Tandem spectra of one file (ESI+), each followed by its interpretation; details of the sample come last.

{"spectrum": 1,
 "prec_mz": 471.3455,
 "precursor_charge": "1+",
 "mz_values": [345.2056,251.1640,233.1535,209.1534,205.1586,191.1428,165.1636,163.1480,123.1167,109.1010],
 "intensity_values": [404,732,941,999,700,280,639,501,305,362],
 "ion": ["C21H29O4+","C15H23O3+","C15H21O2+","C13H21O2+","C14H21O+","C13H19O+","C12H21+","C12H19+","C9H15+","C8H13+"]}
Assignment: The ion is C30H47O4+. (p = 0.98). Eluted at 31.1 min.

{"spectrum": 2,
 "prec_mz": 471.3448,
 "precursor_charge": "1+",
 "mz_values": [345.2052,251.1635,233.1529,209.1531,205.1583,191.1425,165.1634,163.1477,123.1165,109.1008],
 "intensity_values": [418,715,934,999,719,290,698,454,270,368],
 "ion": ["C21H29O4+","C15H23O3+","C15H21O2+","C13H21O2+","C14H21O+","C13H19O+","C12H21+","C12H19+","C9H15+","C8H13+"]}
Assignment: The ion is C30H47O4+. (p = 0.98). Eluted at 29.9 min.

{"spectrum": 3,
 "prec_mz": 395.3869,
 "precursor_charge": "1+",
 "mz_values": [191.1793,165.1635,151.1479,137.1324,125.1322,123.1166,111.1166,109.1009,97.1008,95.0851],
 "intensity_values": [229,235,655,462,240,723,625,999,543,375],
 "ion": ["C14H23+","C12H21+","C11H19+","C10H17+","C9H17+","C9H15+","C8H15+","C8H13+","C7H13+","C7H11+"]}
Assignment: C26H51O2+; most likely C26H50O2 as [M+H]+. No structure assigned. (p = 0.81). Eluted at 30.1 min.

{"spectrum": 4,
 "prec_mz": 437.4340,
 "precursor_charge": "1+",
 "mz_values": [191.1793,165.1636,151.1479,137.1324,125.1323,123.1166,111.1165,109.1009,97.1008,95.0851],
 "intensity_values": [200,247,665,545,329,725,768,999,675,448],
 "ion": ["C14H23+","C12H21+","C11H19+","C10H17+","C9H17+","C9H15+","C8H15+","C8H13+","C7H13+","C7H11+"]}
Assignment: The ion is C29H57O2+. (p = 0.96). Eluted at 38.8 min.

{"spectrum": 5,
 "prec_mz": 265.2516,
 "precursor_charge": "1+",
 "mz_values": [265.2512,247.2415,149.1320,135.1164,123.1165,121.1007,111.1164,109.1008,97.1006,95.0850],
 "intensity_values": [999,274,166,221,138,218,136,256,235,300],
 "ion": ["C18H33O+ precursor","C18H31+ (loss of H2O)","C11H17+","C10H15+","C9H15+","C9H13+","C8H15+","C8H13+","C7H13+","C7H11+"]}
Assignment: The ion is C18H33O+. Likely class: Fatty Acyls. (p = 1.00). Eluted at 27.4 min.

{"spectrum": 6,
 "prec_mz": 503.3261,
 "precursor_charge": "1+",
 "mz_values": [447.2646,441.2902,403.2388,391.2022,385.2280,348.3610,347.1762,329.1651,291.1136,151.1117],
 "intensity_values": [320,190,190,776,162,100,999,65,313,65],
 "ion": ["C26H40O4P+ (loss of C4H8)","","C24H36O3P+","C22H32O4P+","","","C20H28O3P+","","C16H20O3P+","C10H15O+"]}
Assignment: C30H48O4P+; most likely C30H47O4P as [M+H]+. No structure assigned. Likely class: Benzene and substituted derivatives. (p = 0.95). Eluted at 34.4 min.
Possible structures for C30H47O4P [M+H]+ (probability): 42% bis(2,4-ditert-butylphenyl) 2-hydroxyethyl phosphite, CC(C)(C)c1ccc(OP(OCCO)Oc2ccc(C(C)(C)C)cc2C(C)(C)C)c(C(C)(C)C)c1; 58% none of these

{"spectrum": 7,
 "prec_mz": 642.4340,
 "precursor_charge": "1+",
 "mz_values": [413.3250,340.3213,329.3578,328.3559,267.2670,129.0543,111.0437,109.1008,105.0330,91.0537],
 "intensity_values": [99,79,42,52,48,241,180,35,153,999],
 "ion": ["C24H45O5+","C21H42NO2+","","C21H46NO+","C18H35O+","C6H9O3+","C6H7O2+","","C7H5O+","C7H7+"]}
Assignment: C38H60NO7+; most likely C38H56O7 as [M+NH4]+. No structure assigned. (p = 0.94). Eluted at 43.4 min.
Possible structures for C38H56O7 [M+NH4]+ (probability): 12% CCCCCCCCCCCCCCCCCC(=O)OCC(O)C1OC(c2ccccc2)OC2COC(c3ccccc3)OC21; 4% CC(C)CCCCCCCCCCCCCCC(=O)OCC(O)C1OC(c2ccccc2)OC2COC(c3ccccc3)OC21; 84% none of these

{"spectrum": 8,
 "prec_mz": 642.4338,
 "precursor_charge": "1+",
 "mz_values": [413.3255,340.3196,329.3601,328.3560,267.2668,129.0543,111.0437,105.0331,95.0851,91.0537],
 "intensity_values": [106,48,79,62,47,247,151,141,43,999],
 "ion": ["C24H45O5+","C21H42NO2+","","C21H46NO+","C18H35O+","C6H9O3+","C6H7O2+","C7H5O+","C7H11+","C7H7+"]}
Assignment: C38H60NO7+; most likely C38H56O7 as [M+NH4]+. No structure assigned. (p = 0.95). Eluted at 42.3 min.
Possible structures for C38H56O7 [M+NH4]+ (probability): 12% CCCCCCCCCCCCCCCCCC(=O)OCC(O)C1OC(c2ccccc2)OC2COC(c3ccccc3)OC21; 4% CC(C)CCCCCCCCCCCCCCC(=O)OCC(O)C1OC(c2ccccc2)OC2COC(c3ccccc3)OC21; 84% none of these

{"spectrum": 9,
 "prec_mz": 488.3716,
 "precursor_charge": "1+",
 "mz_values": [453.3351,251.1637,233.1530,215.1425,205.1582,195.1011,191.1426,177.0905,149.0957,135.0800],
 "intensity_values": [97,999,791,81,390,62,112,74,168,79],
 "ion": ["C30H45O3+ (loss of H2O + NH3)","C15H23O3+","C15H21O2+","C15H19O+","C14H21O+","C11H15O3+","C13H19O+","C11H13O2+","C10H13O+","C9H11O+"]}
Assignment: The ion is C30H50NO4+. (p = 0.99). Eluted at 28.3 min.

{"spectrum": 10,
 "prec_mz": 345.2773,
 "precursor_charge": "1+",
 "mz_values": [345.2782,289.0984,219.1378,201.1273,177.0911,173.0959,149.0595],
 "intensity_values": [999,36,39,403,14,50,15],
 "ion": ["C23H37O2+ precursor","","C14H19O2+","C14H17O+","","C12H13O+",""]}
Assignment: The ion is C23H37O2+. (p = 0.97). Eluted at 28.8 min.

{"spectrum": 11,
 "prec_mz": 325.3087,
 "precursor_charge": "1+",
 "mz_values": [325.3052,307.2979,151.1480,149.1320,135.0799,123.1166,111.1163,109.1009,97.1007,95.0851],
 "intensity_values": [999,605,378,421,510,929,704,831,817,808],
 "ion": ["","C21H39O+ (loss of H2O)","C11H19+","C11H17+","","C9H15+","C8H15+","C8H13+","C7H13+","C7H11+"]}
Assignment: C21H41O2+; most likely C21H40O2 as [M+H]+. No structure assigned. (p = 0.89). Eluted at 30.3 min.

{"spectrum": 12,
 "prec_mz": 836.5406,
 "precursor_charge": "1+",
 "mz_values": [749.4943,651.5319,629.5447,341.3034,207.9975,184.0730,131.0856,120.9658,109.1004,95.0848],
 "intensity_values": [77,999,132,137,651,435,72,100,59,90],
 "ion": ["","","","C21H41O3+","","","C10H11+","","C8H13+","C7H11+"]}
Assignment: [M+H]+ of PS 40:6, C46H78NO10P (rule-based lipid annotation). Eluted at 42.5 min.

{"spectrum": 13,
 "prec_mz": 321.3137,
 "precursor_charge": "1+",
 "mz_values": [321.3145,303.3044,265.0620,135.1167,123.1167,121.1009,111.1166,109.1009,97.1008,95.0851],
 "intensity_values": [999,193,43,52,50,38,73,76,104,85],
 "ion": ["C22H41O+ precursor","C22H39+ (loss of H2O)","","C10H15+","C9H15+","C9H13+","C8H15+","C8H13+","C7H13+","C7H11+"]}
Assignment: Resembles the [M+H-H2O]+ spectrum of Lactobacillic acid (CCCCCCC1CC1CCCCCCCCCC(=O)O, m/z 279.2682); the precursor differs by +C3H6. That gives C22H41O+. Eluted at 39.0 min.

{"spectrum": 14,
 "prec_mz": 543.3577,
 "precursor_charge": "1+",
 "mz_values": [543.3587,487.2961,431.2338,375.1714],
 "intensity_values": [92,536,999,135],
 "ion": ["C33H52O4P+ precursor","C29H44O4P+ (loss of C4H8)","C25H36O4P+","C21H28O4P+"]}
Assignment: C33H52O4P+; most likely C33H51O4P as [M+H]+. No structure assigned. (p = 0.91). Eluted at 39.2 min.
Possible structures for C33H51O4P [M+H]+ (probability): 14% CCC(C)OP1(=O)Oc2c(cc(C(C)(C)C)cc2C(C)(C)C)Cc2cc(C(C)(C)C)cc(C(C)(C)C)c2O1; 86% none of these

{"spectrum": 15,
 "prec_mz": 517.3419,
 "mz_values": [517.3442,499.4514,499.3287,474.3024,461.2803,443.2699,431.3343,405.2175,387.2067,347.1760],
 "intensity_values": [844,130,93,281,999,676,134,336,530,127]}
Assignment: Unknown. Eluted at 33.9 min.

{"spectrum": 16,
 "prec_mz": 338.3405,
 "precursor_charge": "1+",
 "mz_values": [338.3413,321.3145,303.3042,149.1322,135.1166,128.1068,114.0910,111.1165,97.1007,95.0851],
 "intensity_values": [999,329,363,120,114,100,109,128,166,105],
 "ion": ["C22H44NO+ precursor","C22H41O+ (loss of NH3)","C22H39+ (loss of H2O + NH3)","C11H17+","C10H15+","C7H14NO+","C6H12NO+","C8H15+","C7H13+",""]}
Assignment: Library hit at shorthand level: FA 22:1 amide | C22H43NO | [M+H]+. Class: fatty acid amide. Eluted at 36.6 min.

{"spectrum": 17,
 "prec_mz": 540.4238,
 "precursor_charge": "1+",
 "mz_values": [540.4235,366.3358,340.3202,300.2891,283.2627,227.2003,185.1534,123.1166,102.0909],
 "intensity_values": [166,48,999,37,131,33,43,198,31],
 "ion": ["C31H58NO6+ precursor","C23H44NO2+","C21H42NO2+","","C18H35O2+","","C11H21O2+","C9H15+",""]}
Assignment: The ion is C31H58NO6+. Likely class: Fatty Acyls. (p = 0.99). Eluted at 32.1 min.

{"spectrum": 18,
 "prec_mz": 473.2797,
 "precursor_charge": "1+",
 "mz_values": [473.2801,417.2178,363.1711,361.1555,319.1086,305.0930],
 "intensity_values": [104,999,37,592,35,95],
 "ion": ["C28H42O4P+ precursor","C24H34O4P+ (loss of C4H8)","","C20H26O4P+","","C16H18O4P+"]}
Assignment: C28H42O4P+; most likely C28H41O4P as [M+H]+. No structure assigned. Likely class: Organic phosphoric acids and derivatives. (p = 0.92). Eluted at 27.6 min.
Possible structures for C28H41O4P [M+H]+ (probability): 49% CC(C)(C)c1cc2c(c(C(C)(C)C)c1)OP(=O)(O)Oc1c-2cc(C(C)(C)C)cc1C(C)(C)C; 3% CCCc1cc2c(c(C(C)(C)C)c1)OP(=O)(O)Oc1c(cc(CCC)cc1C(C)(C)C)CC2; 48% none of these

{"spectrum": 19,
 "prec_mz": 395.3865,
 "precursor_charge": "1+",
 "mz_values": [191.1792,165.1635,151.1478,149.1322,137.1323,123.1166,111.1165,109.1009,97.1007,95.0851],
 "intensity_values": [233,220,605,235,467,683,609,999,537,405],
 "ion": ["C14H23+","C12H21+","C11H19+","C11H17+","C10H17+","C9H15+","C8H15+","C8H13+","C7H13+","C7H11+"]}
Assignment: C26H51O2+; most likely C26H50O2 as [M+H]+. No structure assigned. (p = 0.80). Eluted at 28.0 min.

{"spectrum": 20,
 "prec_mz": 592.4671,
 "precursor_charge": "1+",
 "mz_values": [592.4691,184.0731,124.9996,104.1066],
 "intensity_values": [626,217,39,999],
 "ion": ["C32H67NO6P+ precursor","C5H15NO4P+","","C5H14NO+"]}
Assignment: [M+H]+ of LPC O-24:1, C32H66NO6P. (p = 0.94). Eluted at 41.4 min.

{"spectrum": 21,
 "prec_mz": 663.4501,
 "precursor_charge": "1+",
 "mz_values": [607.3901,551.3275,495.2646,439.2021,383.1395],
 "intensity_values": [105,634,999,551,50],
 "ion": ["C38H56O4P+ (loss of C4H8)","C34H48O4P+","C30H40O4P+","C26H32O4P+","C22H24O4P+"]}
Assignment: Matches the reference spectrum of Tris(2,4-di-tert-butylphenyl)phosphate. Formula C42H63O4P, ion [M+H]+, structure P(=O)(Oc1ccc(C(C)(C)C)cc1C(C)(C)C)(Oc1ccc(C(C)(C)C)cc1C(C)(C)C)Oc1ccc(C(C)(C)C)cc1C(C)(C)C. Compound class: Organic phosphoric acids and derivatives. Eluted at 36.4 min.

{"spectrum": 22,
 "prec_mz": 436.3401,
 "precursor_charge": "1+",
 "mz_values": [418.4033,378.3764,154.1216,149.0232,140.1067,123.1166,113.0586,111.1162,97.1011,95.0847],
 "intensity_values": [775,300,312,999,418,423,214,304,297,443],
 "ion": ["","","C9H16NO+","C8H5O3+","","C9H15+","C6H9O2+","C8H15+","C7H13+","C7H11+"]}
Assignment: The ion is C26H46NO4+. Likely class: Benzene and substituted derivatives. (p = 0.98). Eluted at 34.2 min.

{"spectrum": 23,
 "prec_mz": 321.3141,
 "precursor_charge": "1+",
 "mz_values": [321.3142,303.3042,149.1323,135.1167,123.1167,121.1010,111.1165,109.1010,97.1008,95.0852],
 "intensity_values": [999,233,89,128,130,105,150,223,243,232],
 "ion": ["C22H41O+ precursor","C22H39+ (loss of H2O)","C11H17+","C10H15+","C9H15+","C9H13+","C8H15+","C8H13+","C7H13+","C7H11+"]}
Assignment: Level 3: related to the [M+H-H2O]+ ion of Lactobacillic acid, CCCCCCC1CC1CCCCCCCCCC(=O)O, with +C3H6 (+42.0470 Da). Ion formula C22H41O+. Eluted at 36.9 min.

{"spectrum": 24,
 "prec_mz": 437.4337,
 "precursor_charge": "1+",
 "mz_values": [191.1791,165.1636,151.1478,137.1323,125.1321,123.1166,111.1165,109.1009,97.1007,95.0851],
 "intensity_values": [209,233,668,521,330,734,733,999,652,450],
 "ion": ["C14H23+","C12H21+","C11H19+","C10H17+","C9H17+","C9H15+","C8H15+","C8H13+","C7H13+","C7H11+"]}
Assignment: The ion is C29H57O2+. (p = 0.96). Eluted at 37.8 min.

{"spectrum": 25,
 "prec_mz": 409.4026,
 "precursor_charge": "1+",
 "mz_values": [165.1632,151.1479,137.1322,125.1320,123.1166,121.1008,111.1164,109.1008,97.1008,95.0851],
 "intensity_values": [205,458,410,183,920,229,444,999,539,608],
 "ion": ["C12H21+","C11H19+","C10H17+","C9H17+","C9H15+","C9H13+","C8H15+","C8H13+","C7H13+","C7H11+"]}
Assignment: C27H53O2+; most likely C27H52O2 as [M+H]+. No structure assigned. (p = 0.94). Eluted at 36.0 min.

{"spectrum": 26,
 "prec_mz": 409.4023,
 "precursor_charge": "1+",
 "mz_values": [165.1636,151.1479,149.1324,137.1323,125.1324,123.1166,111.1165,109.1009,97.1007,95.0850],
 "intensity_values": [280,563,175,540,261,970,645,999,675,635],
 "ion": ["C12H21+","C11H19+","C11H17+","C10H17+","C9H17+","C9H15+","C8H15+","C8H13+","C7H13+","C7H11+"]}
Assignment: C27H53O2+; most likely C27H52O2 as [M+H]+. No structure assigned. (p = 0.94). Eluted at 37.0 min.

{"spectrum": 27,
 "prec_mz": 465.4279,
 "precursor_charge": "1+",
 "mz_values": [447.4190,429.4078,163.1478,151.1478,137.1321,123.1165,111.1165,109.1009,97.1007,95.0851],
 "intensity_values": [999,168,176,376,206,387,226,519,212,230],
 "ion": ["C30H55O2+ (loss of H2O)","C30H53O+ (loss of 2 H2O)","C12H19+","C11H19+","C10H17+","C9H15+","C8H15+","C8H13+","C7H13+","C7H11+"]}
Assignment: The ion is C30H57O3+. (p = 0.97). Eluted at 32.5 min.

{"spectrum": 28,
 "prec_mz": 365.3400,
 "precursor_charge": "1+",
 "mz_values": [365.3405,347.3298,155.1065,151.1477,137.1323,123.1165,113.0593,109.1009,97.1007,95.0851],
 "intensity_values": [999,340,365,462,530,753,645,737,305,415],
 "ion": ["C24H45O2+ precursor","C24H43O+ (loss of H2O)","C9H15O2+","C11H19+","C10H17+","C9H15+","C6H9O2+","C8H13+","C7H13+","C7H11+"]}
Assignment: The ion is C24H45O2+. (p = 0.96). Eluted at 34.1 min.

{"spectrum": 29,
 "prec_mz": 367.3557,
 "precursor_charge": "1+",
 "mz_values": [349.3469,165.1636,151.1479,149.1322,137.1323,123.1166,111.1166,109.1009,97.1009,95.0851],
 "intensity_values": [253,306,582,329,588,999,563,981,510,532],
 "ion": ["C24H45O+ (loss of H2O)","C12H21+","C11H19+","C11H17+","C10H17+","C9H15+","C8H15+","C8H13+","C7H13+","C7H11+"]}
Assignment: The ion is C24H47O2+. (p = 1.00). Eluted at 28.6 min.

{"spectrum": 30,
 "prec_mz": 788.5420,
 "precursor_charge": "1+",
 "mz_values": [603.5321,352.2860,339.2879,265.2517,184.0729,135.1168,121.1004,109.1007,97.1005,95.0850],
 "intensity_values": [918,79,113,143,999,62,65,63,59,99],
 "ion": ["C39H71O4+","","C21H39O3+","C18H33O+","","C10H15+","C9H13+","C8H13+","C7H13+","C7H11+"]}
Assignment: phosphatidylserine; PS 36:2; C42H78NO10P; [M+H]+. Only the total of carbons and double bonds is known. Eluted at 40.3 min.

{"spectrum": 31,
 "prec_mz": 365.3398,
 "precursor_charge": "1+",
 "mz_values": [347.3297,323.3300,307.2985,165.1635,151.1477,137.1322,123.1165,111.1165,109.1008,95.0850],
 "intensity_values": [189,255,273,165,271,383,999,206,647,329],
 "ion": ["C24H43O+ (loss of H2O)","C22H43O+ (loss of C2H2O)","C21H39O+ (loss of C3H6O)","C12H21+","C11H19+","C10H17+","C9H15+","C8H15+","C8H13+","C7H11+"]}
Assignment: C24H45O2+; most likely C24H44O2 as [M+H]+. No structure assigned. (p = 0.81). Eluted at 27.0 min.

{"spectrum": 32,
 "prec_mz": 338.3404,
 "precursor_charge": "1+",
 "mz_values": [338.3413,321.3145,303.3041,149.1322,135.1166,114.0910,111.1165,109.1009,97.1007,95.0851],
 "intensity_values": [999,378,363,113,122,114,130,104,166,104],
 "ion": ["C22H44NO+ precursor","C22H41O+ (loss of NH3)","C22H39+ (loss of H2O + NH3)","C11H17+","C10H15+","C6H12NO+","C8H15+","C8H13+","C7H13+",""]}
Assignment: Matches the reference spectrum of FA 22:1 amide: C22H43NO, ion [M+H]+. The chain is known only by its carbons and double bonds. Class: fatty acid amide. Eluted at 37.7 min.

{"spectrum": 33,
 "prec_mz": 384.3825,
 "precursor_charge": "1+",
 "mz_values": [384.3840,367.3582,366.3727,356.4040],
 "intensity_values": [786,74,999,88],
 "ion": ["C24H50NO2+ precursor","","C24H48NO+ (loss of H2O)",""]}
Assignment: The ion is C24H50NO2+. (p = 0.99). Eluted at 29.4 min.
Possible structures for C24H49NO2 [M+H]+ (probability): 20% NAE 22:0, CCCCCCCCCCCCCCCCCCCCCC(=O)NCCO; 4% 8-(hexadecylamino)octanoic acid, CCCCCCCCCCCCCCCCNCCCCCCCC(=O)O; 76% none of these

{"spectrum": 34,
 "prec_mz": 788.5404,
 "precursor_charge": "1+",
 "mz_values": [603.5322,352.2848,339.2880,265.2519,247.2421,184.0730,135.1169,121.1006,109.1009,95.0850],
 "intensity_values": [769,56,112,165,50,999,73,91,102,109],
 "ion": ["C39H71O4+","C21H38NO3+","C21H39O3+","C18H33O+","C18H31+","","C10H15+","C9H13+","C8H13+","C7H11+"]}
Assignment: [M+H]+ of PS 36:2, C42H78NO10P (rule-based lipid annotation). Sum composition; the individual chains are not resolved. Eluted at 37.6 min.

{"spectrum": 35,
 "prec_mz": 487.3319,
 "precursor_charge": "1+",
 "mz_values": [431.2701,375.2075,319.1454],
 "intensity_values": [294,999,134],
 "ion": ["C26H40O3P+ (loss of C4H8)","C22H32O3P+","C18H24O3P+"]}
Assignment: C30H48O3P+; most likely C30H47O3P as [M+H]+. No structure assigned. Likely class: Benzene and substituted derivatives. (p = 0.97). Eluted at 38.7 min.
Possible structures for C30H47O3P [M+H]+ (probability): 8% CCP(=O)(Oc1ccc(C(C)(C)C)cc1C(C)(C)C)Oc1ccc(C(C)(C)C)cc1C(C)(C)C (in silico); 6% bis(2,4-ditert-butyl-6-methylphenyl) hydrogen phosphite, Cc1cc(C(C)(C)C)cc(C(C)(C)C)c1OP(O)Oc1c(C)cc(C(C)(C)C)cc1C(C)(C)C; 4% bis(2,4-ditert-butylphenyl) ethyl phosphite, CCOP(Oc1ccc(C(C)(C)C)cc1C(C)(C)C)Oc1ccc(C(C)(C)C)cc1C(C)(C)C; 4% bis(2,6-ditert-butyl-4-methylphenyl) hydrogen phosphite, Cc1cc(C(C)(C)C)c(OP(O)Oc2c(C(C)(C)C)cc(C)cc2C(C)(C)C)c(C(C)(C)C)c1; 78% none of these

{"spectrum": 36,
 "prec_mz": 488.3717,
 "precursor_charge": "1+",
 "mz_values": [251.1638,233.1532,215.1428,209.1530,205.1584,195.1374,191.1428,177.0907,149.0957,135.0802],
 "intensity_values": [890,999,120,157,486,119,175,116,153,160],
 "ion": ["C15H23O3+","C15H21O2+","C15H19O+","C13H21O2+","C14H21O+","C12H19O2+","C13H19O+","C11H13O2+","C10H13O+","C9H11O+"]}
Assignment: The ion is C30H50NO4+. (p = 0.99). Eluted at 29.4 min.

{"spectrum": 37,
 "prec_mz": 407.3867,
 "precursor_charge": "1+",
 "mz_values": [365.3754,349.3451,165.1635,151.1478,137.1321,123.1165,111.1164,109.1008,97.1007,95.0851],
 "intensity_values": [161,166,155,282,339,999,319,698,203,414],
 "ion": ["","C24H45O+ (loss of C3H6O)","C12H21+","C11H19+","C10H17+","C9H15+","C8H15+","C8H13+","C7H13+","C7H11+"]}
Assignment: C27H51O2+; most likely C27H50O2 as [M+H]+. No structure assigned. (p = 0.91). Eluted at 34.2 min.

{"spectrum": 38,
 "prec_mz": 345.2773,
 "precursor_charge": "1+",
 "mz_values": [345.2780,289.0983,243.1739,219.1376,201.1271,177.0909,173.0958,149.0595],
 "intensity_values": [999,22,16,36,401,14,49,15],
 "ion": ["C23H37O2+ precursor","","","C14H19O2+","C14H17O+","","C12H13O+",""]}
Assignment: The ion is C23H37O2+. (p = 0.97). Eluted at 29.9 min.

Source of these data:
Sample origin: Homo sapiens
Instrument: LTQ Orbitrap Velos
Preparation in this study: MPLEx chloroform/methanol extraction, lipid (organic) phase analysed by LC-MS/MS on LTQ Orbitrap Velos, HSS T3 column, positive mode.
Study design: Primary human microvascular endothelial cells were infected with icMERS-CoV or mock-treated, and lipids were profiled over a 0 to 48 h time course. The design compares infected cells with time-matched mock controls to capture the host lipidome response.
This injection: extract: MPLEx chloroform phase (lipids); treatment: icMERS-CoV infection; time: 0 h; method: lipidomics, positive mode, HSS T3 column, LTQ Orbitrap Velos; material: primary human microvascular endothelial cells
Dataset: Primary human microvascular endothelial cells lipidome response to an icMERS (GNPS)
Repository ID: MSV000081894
